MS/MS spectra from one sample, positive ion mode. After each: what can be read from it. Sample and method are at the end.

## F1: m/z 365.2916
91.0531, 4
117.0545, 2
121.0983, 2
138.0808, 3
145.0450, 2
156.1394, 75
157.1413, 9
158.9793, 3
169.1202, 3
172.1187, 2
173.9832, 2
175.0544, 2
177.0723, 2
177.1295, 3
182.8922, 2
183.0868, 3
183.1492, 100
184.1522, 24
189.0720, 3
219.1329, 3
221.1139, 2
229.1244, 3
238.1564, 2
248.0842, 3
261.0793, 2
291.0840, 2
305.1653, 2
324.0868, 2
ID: The ion is C20H37N4O2+. Another ion of the same compound would help confirm this. Estimated probability 0.95. Eluted at 2.9 min.
Assigned peaks: 183.1492 C10H19N2O+

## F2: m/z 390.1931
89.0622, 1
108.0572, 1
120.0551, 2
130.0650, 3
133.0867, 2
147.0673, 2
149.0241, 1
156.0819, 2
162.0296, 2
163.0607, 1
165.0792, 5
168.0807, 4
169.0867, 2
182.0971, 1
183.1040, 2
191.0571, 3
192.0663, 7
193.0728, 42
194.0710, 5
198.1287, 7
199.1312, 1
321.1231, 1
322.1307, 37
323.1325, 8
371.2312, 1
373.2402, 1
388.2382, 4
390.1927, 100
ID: Tentative: Roquefortine C (C22H23N5O2, [M+H]+), C=CC(C)(C)C12CC3C(O)=NC(=Cc4cnc[nH]4)C(=O)N3C1Nc1ccccc12, or a close isomer. Could also be C=CC(C)(C)C12Cc3c(O)nc(Cc4c[nH]cn4)c(=O)n3C1Nc1ccccc12. Belongs to Indoles and derivatives. Eluted at 3.1 min.
Assigned peaks: 130.0650 C9H8N+; 162.0296 C7H4N3O2+; 163.0607 C7H7N4O+; 165.0792 C9H11NO2+•; 191.0571 C8H7N4O2+; 193.0728 C8H9N4O2+; 194.0710 C12H8N3+; 198.1287 C14H16N+; 322.1307 C17H16N5O2+ loss of C5H8; 390.1927 C22H24N5O2+ (precursor)

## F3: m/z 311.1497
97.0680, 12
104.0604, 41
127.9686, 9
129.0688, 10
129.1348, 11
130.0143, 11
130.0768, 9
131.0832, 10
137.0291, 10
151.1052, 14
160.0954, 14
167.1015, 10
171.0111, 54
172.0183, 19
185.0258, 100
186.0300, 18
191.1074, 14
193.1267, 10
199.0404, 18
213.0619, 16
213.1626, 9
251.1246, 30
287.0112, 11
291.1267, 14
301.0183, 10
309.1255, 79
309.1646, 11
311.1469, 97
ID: No confident match or formula. Eluted at 3.3 min.

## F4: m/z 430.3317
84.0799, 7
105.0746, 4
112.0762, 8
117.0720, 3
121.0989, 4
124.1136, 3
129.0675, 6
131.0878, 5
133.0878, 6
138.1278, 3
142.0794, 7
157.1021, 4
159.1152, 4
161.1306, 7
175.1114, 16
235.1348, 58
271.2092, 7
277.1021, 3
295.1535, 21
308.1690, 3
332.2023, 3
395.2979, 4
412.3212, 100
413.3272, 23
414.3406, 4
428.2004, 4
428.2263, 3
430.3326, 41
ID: The ion is C27H44NO3+. Estimated probability 0.95. Eluted at 3.3 min.
Assigned peaks: 84.0799 C5H10N+; 112.0762 C6H10NO+; 175.1114 C12H15O+; 235.1348 C17H17N+•; 412.3212 C27H42NO2+ loss of H2O; 430.3326 C27H44NO3+ (precursor)

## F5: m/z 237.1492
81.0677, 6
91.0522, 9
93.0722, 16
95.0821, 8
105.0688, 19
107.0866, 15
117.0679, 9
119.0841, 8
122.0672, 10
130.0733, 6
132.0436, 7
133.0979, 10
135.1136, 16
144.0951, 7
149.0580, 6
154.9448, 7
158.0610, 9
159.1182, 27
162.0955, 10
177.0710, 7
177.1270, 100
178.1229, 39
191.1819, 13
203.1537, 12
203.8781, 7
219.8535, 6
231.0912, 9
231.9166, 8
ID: No annotation. Eluted at 3.6 min.

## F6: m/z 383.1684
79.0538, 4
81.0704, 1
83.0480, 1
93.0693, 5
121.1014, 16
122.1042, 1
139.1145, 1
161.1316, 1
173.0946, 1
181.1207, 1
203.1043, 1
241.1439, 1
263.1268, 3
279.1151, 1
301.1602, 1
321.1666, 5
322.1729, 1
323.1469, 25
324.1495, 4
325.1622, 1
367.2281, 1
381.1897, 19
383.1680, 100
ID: Ion C17H28NaO8+, likely [M+Na]+ of C17H28O8; structure open. Class: Carboxylic acids and derivatives. Estimated probability 0.97. Eluted at 3.6 min.
Chance of each structure for C17H28O8 [M+Na]+: 4,6,8-triacetyloxynonan-2-yl acetate, CC(=O)OC(C)CC(CC(CC(C)OC(C)=O)OC(C)=O)OC(C)=O (0.25); [5-acetyloxy-3,3-bis(2-acetyloxyethyl)pentyl] acetate, CC(=O)OCCC(CCOC(C)=O)(CCOC(C)=O)CCOC(C)=O (0.23); [(2R,3R,4R,5S)-3,4,5-triacetyloxynonan-2-yl] acetate, CCCCC(OC(C)=O)C(OC(C)=O)C(OC(C)=O)C(C)OC(C)=O (0.08); none of these (0.44)
Assigned peaks: 79.0538 C6H7+; 93.0693 C7H9+; 121.1014 C9H13+; 161.1316 C12H17+; 321.1666 C16H26NaO5+ loss of CH2O3; 323.1469 C15H24NaO6+ loss of C2H4O2; 383.1680 C17H28NaO8+ (precursor)

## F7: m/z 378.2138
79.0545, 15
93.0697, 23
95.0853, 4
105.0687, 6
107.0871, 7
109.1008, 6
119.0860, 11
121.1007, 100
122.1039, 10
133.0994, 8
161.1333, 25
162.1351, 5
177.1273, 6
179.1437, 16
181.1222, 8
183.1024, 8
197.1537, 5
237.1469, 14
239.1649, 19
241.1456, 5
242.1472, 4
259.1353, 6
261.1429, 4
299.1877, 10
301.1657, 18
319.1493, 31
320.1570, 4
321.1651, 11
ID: Ion C17H32NO8+, likely [M+NH4]+ of C17H28O8; structure open. Class: Carboxylic acids and derivatives. Estimated probability 0.92. Eluted at 3.6 min.
Chance of each structure for C17H28O8 [M+NH4]+: 4,6,8-triacetyloxynonan-2-yl acetate, CC(=O)OC(C)CC(CC(CC(C)OC(C)=O)OC(C)=O)OC(C)=O (0.21); [5-acetyloxy-3,3-bis(2-acetyloxyethyl)pentyl] acetate, CC(=O)OCCC(CCOC(C)=O)(CCOC(C)=O)CCOC(C)=O (0.14); [(2R,3R,4R,5S)-3,4,5-triacetyloxynonan-2-yl] acetate, CCCCC(OC(C)=O)C(OC(C)=O)C(OC(C)=O)C(C)OC(C)=O (0.06); none of these (0.59)
Assigned peaks: 79.0545 C6H7+; 93.0697 C7H9+; 109.1008 C8H13+; 119.0860 C9H11+; 121.1007 C9H13+; 161.1333 C12H17+; 177.1273 C12H17O+; 179.1437 C12H19O+; 181.1222 C11H17O2+; 183.1024 C10H15O3+; 197.1537 C12H21O2+; 239.1649 C14H23O3+; 301.1657 C15H25O6+ loss of C2H7NO2

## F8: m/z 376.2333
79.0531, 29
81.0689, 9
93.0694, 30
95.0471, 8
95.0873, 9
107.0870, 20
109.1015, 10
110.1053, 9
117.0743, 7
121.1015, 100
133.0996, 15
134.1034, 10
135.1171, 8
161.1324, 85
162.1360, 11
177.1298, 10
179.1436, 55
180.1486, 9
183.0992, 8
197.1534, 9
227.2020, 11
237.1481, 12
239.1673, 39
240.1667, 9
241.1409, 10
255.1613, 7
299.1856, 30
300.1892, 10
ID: The ion is C18H34NO7+. Estimated probability 1.00. Eluted at 3.6 min.
Assigned peaks: 93.0694 C7H9+; 109.1015 C8H13+; 121.1015 C9H13+; 135.1171 C10H15+; 161.1324 C12H17+; 179.1436 C12H19O+; 197.1534 C12H21O2+; 239.1673 C17H21N+•; 299.1856 C16H27O5+ loss of C2H7NO2

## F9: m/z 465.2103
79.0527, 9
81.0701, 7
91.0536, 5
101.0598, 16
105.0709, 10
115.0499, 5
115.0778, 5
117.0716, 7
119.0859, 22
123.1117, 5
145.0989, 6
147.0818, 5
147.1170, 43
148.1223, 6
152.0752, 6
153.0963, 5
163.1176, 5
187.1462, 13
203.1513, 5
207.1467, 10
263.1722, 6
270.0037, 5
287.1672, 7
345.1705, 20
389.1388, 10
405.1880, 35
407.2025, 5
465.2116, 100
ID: The ion is C22H34NaO9+. Estimated probability 0.92. Eluted at 3.8 min.
Assigned peaks: 81.0701 C6H9+; 91.0536 C7H7+; 101.0598 C5H9O2+; 105.0709 C8H9+; 119.0859 C9H11+; 147.1170 C11H15+; 345.1705 C20H25O5+; 405.1880 C20H30NaO7+ loss of C2H4O2; 407.2025 C20H32NaO7+ loss of C2H2O2; 465.2116 C22H34NaO9+ (precursor)

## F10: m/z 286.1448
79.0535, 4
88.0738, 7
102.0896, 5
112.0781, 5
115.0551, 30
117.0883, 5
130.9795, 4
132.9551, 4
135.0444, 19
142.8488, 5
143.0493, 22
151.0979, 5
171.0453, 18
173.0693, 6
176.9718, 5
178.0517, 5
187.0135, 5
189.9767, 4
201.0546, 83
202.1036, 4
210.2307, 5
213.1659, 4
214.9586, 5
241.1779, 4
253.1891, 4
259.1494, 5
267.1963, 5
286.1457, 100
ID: The ion is C17H20NO3+. Class: Benzodioxoles. Estimated probability 1.00. Eluted at 3.9 min.
Assigned peaks: 79.0535 C6H7+; 115.0551 C9H7+; 135.0444 C8H7O2+; 143.0493 C10H7O+; 201.0546 C12H9O3+ loss of C5H11N; 286.1457 C17H20NO3+ (precursor)

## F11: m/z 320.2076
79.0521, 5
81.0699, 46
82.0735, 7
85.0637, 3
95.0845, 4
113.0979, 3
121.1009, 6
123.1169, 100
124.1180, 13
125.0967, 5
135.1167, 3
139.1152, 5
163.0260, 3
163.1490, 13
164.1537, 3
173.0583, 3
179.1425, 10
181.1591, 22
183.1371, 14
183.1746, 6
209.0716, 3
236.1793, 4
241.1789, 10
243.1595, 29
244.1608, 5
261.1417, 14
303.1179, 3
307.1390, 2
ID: Ion C15H30NO6+, likely [M+NH4]+ of C15H26O6; structure open. Estimated probability 0.96. Eluted at 3.9 min.
Assigned peaks: 81.0699 C6H9+; 121.1009 C9H13+; 123.1169 C9H15+; 125.0967 C8H13O+; 163.1490 C12H19+; 179.1425 C12H19O+; 181.1591 C12H21O+; 183.1371 C11H19O2+; 183.1746 C12H23O+; 241.1789 C14H25O3+ loss of CH5NO3; 243.1595 C13H23O4+ loss of C2H7NO2

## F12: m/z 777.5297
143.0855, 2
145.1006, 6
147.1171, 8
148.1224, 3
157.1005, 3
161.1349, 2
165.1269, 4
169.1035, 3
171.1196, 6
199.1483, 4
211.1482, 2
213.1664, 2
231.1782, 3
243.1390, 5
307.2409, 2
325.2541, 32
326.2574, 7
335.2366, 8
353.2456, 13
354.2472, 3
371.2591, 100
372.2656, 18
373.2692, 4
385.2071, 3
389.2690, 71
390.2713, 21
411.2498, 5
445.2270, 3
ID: The ion is C48H73O8+. Class: Steroids and steroid derivatives. Estimated probability 1.00. Eluted at 4.1 min.
Assigned peaks: 145.1006 C11H13+; 147.1171 C11H15+; 165.1269 C11H17O+; 243.1390 C16H19O2+; 325.2541 C23H33O+; 335.2366 C24H31O+; 371.2591 C24H35O3+; 372.2656 C24H36O3+•; 389.2690 C24H37O4+

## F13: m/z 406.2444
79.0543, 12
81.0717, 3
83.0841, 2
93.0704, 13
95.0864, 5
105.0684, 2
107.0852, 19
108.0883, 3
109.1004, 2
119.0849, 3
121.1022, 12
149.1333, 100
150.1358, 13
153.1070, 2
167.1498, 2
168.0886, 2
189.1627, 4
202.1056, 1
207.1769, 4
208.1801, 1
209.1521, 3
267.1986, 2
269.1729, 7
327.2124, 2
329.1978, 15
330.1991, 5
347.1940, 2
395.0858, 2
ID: Ion C19H36NO8+, likely [M+NH4]+ of C19H32O8; structure open. Class: Carboxylic acids and derivatives. Estimated probability 0.96. Eluted at 4.1 min.
Assigned peaks: 79.0543 C6H7+; 93.0704 C7H9+; 95.0864 C7H11+; 107.0852 C8H11+; 121.1022 C9H13+; 149.1333 C11H17+; 329.1978 C17H29O6+ loss of C2H7NO2

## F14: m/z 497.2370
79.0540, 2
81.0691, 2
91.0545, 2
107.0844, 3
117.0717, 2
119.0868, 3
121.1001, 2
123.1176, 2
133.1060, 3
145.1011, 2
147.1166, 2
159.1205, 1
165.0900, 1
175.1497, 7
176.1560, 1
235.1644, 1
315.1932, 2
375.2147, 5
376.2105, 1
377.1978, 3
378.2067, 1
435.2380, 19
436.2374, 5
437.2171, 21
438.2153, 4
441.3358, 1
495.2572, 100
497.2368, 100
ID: Unassigned. Eluted at 4.2 min.

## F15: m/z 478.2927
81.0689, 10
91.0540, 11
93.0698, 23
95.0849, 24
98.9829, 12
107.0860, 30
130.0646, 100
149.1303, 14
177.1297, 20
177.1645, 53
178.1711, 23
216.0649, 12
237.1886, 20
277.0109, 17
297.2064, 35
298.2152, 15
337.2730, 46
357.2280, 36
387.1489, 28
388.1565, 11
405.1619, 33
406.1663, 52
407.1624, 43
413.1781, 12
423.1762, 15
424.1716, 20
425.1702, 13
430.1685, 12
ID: Fragments are those of a lysophosphatidylethanolamine. Mass fits LPE 18:2, C23H44NO7P, as [M+H]+. Eluted at 4.7 min.
Assigned peaks: 91.0540 C7H7+; 93.0698 C7H9+; 95.0849 C7H11+; 107.0860 C8H11+; 130.0646 C9H8N+; 177.1645 C13H21+; 216.0649 C12H10NO3+; 297.2064 C17H29O4+; 337.2730 C21H37O3+

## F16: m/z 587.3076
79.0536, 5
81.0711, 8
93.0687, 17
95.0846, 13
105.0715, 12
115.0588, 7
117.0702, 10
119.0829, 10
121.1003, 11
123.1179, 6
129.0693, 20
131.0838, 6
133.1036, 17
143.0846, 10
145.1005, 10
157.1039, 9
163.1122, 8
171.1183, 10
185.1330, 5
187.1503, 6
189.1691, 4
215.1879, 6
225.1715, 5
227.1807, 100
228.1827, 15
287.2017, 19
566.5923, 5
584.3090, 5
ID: The ion is C29H47O12+. Estimated probability 0.93. Eluted at 4.7 min.
Assigned peaks: 79.0536 C6H7+; 95.0846 C7H11+; 117.0702 C9H9+; 121.1003 C9H13+; 123.1179 C9H15+; 129.0693 C10H9+; 145.1005 C11H13+; 163.1122 C11H15O+; 185.1330 C14H17+; 227.1807 C17H23+; 287.2017 C19H27O2+

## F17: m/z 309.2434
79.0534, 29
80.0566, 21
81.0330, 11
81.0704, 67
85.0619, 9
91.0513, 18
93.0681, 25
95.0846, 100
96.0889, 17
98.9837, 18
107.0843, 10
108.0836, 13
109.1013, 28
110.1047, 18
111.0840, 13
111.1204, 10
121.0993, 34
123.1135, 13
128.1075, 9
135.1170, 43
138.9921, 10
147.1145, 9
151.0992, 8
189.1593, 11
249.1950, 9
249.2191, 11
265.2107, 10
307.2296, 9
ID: The ion is C19H33O3+. Estimated probability 0.98. Eluted at 4.8 min.
Assigned peaks: 79.0534 C6H7+; 81.0330 C5H5O+; 81.0704 C6H9+; 95.0846 C7H11+; 109.1013 C8H13+; 135.1170 C10H15+

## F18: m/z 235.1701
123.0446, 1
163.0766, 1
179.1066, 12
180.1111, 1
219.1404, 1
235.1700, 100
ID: 3,5-Ditert-butyl-4-hydroxybenzaldehyde, CC(C)(C)c1cc(C=O)cc(C(C)(C)C)c1O; C15H22O2, [M+H]+. No standard was run. Estimated probability 0.91. Eluted at 4.8 min.
Chance of each structure for C15H22O2 [M+H]+: 3,5-Ditert-butyl-4-hydroxybenzaldehyde, CC(C)(C)c1cc(C=O)cc(C(C)(C)C)c1O (0.91); 3,5-Di-tert-butylsalicylaldehyde, CC(C)(C)c1cc(C=O)c(O)c(C(C)(C)C)c1 (0.05); none of these (0.04)
Assigned peaks: 123.0446 C7H7O2+; 179.1066 C11H15O2+ loss of C4H8; 235.1700 C15H23O2+ (precursor)

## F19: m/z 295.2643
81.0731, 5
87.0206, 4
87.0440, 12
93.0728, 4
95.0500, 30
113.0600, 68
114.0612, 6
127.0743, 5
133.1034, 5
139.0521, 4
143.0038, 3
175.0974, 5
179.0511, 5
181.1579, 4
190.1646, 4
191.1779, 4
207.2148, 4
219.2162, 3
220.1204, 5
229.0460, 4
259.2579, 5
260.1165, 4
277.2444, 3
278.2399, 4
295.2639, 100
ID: The ion is C19H35O2+. Another ion of the same compound would help confirm this. Estimated probability 0.96. Eluted at 6.0 min.
Assigned peaks: 87.0440 C4H7O2+; 95.0500 C6H7O+; 113.0600 C6H9O2+; 181.1579 C12H21O+; 295.2639 C19H35O2+ (precursor)

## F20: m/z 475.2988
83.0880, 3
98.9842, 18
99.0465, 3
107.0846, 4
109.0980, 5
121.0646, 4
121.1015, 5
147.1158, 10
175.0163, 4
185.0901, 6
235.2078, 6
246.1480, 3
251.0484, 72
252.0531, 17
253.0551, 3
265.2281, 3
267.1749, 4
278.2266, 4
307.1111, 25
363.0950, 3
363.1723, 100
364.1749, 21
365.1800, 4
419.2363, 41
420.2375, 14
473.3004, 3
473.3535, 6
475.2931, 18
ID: Ion C28H44O4P+, likely [M+H]+ of C28H43O4P; structure open. Class: Organic phosphoric acids and derivatives. Estimated probability 0.95. Eluted at 6.2 min.
Chance of each structure for C28H43O4P [M+H]+: bis(2,4-ditert-butylphenyl) hydrogen phosphate, CC(C)(C)c1ccc(OP(=O)(O)Oc2ccc(C(C)(C)C)cc2C(C)(C)C)c(C(C)(C)C)c1 (0.32); none of these (0.68)
Assigned peaks: 98.9842 H4O4P+; 121.0646 C8H9O+; 121.1015 C9H13+; 175.0163 C6H8O4P+; 267.1749 C19H23O+; 307.1111 C16H20O4P+; 363.1723 C20H28O4P+; 419.2363 C24H36O4P+ loss of C4H8; 475.2931 C28H44O4P+ (precursor)

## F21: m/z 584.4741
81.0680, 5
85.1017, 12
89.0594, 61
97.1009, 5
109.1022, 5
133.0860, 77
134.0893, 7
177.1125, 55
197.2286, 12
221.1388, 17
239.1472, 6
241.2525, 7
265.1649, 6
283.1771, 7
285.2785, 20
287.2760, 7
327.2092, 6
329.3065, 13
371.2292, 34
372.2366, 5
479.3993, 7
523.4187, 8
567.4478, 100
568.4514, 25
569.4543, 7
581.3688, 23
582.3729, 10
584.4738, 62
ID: Ion C30H66NO9+, likely [M+NH4]+ of C30H62O9; structure open. Class: Organooxygen compounds. Estimated probability 0.94. Eluted at 6.5 min.
Chance of each structure for C30H62O9 [M+NH4]+: CCCCCCCCCCCCCCOCCOCCOCCOCCOCCOCCOCCOCCO (0.51); none of these (0.49)
Assigned peaks: 85.1017 C6H13+; 89.0594 C4H9O2+; 97.1009 C7H13+; 109.1022 C8H13+; 133.0860 C6H13O3+; 177.1125 C8H17O4+; 221.1388 C10H21O5+; 241.2525 C16H33O+; 265.1649 C12H25O6+; 285.2785 C18H37O2+; 371.2292 C16H35O9+; 523.4187 C28H59O8+ loss of C2H7NO; 567.4478 C30H63O9+ loss of NH3; 584.4738 C30H66NO9+ (precursor)

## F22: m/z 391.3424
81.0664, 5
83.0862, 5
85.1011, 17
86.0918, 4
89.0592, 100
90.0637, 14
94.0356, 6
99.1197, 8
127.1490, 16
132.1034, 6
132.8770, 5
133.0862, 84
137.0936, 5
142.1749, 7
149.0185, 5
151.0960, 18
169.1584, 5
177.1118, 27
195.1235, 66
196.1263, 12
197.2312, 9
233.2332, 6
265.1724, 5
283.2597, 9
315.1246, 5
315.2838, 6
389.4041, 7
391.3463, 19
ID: Ion C22H47O5+, likely [M+H]+ of C22H46O5; structure open. Class: Organooxygen compounds. Estimated probability 0.94. Eluted at 6.6 min.
Chance of each structure for C22H46O5 [M+H]+: 2-[2-[2-(2-tetradecoxyethoxy)ethoxy]ethoxy]ethanol, CCCCCCCCCCCCCCOCCOCCOCCOCCO (0.48); none of these (0.52)
Assigned peaks: 83.0862 C6H11+; 85.1011 C6H13+; 127.1490 C9H19+; 151.0960 C6H15O4+; 169.1584 C11H21O+; 195.1235 C8H19O5+; 391.3463 C22H47O5+ (precursor)

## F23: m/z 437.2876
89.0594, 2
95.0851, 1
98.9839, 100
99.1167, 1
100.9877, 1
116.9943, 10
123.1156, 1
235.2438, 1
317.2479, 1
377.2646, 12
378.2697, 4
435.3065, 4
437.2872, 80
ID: Ion C23H42NaO6+, likely [M+Na]+ of C23H42O6; structure open. Estimated probability 0.99. Eluted at 6.6 min.
Chance of each structure for C23H42O6 [M+Na]+: CCCCCCCCCCCCCCC(OC(C)=O)C(COC(C)=O)OC(C)=O (in silico) (0.07); methyl 9,10-diacetyloxyoctadecanoate, CCCCCCCCC(OC(C)=O)C(CCCCCCCC(=O)OC)OC(C)=O (0.05); CCCCCCCCCCCCCC(CC(COC(C)=O)OC(C)=O)OC(C)=O (in silico) (0.03); none of these (0.85)
Assigned peaks: 377.2646 C21H38NaO4+ loss of C2H4O2; 437.2872 C23H42NaO6+ (precursor)

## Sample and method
Sample origin: Homo sapiens
Instrument: maXis
Method: RP C18 LC-MS/MS positive, maXis qTOF
Material: feces (swab extract)
Extract: 90% ethanol
Dataset: AMG 500 antibiotics 09222016
